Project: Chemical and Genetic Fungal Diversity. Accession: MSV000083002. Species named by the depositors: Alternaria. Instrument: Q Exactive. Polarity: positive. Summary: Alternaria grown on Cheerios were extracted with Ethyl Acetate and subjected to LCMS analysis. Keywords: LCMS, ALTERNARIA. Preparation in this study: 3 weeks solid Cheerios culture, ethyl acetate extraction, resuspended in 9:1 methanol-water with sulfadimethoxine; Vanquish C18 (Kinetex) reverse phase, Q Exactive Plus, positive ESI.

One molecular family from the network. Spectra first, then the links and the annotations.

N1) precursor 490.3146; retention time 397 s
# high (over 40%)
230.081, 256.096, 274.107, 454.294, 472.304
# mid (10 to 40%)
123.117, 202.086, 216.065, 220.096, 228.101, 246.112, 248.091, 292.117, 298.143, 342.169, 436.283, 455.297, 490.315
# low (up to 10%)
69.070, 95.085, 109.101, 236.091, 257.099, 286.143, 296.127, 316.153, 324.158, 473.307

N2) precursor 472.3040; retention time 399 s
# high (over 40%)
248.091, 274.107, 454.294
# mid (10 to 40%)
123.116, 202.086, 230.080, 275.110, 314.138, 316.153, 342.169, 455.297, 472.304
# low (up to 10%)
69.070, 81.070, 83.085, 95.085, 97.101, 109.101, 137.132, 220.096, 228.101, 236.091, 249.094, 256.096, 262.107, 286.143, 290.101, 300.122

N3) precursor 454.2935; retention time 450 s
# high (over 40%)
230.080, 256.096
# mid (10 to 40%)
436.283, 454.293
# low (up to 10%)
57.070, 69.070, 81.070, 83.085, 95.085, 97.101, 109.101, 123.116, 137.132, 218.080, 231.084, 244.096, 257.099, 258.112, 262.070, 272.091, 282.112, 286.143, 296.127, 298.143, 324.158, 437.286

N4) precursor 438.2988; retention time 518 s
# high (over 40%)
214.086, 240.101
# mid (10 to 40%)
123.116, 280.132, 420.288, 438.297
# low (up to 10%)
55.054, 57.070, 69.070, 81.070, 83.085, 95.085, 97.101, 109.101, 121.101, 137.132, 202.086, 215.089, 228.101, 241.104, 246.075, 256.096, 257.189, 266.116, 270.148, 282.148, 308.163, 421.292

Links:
N2 to N1: +18.011, +H2O
N3 to N2: +18.011, +H2O
N4 to N2: +34.005, +H2O2

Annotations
N1: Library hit: CCC(C)CC(C)C=C(C)C1OC(c2c(O)c(C3(O)CCC(=O)CC3O)cn(C)c2=O)CCC1C; C28H43NO6; [M+H]+. (Prenol lipids)
N2: Ion formula C28H42NO5+; adduct and structure open. Likely class: Prenol lipids. Estimated probability 1.00. May be an in-source fragment of N1.
N3: Ion formula C28H40NO4+; adduct and structure open. Likely class: Prenol lipids.
N4: Peaks explained: 240.101 C15H14NO2+, 214.086 C13H12NO2+. Likely formula C28H39NO3 ([M+H]+, ion C28H40NO3+). Likely class: Prenol lipids. Estimated probability 0.81.
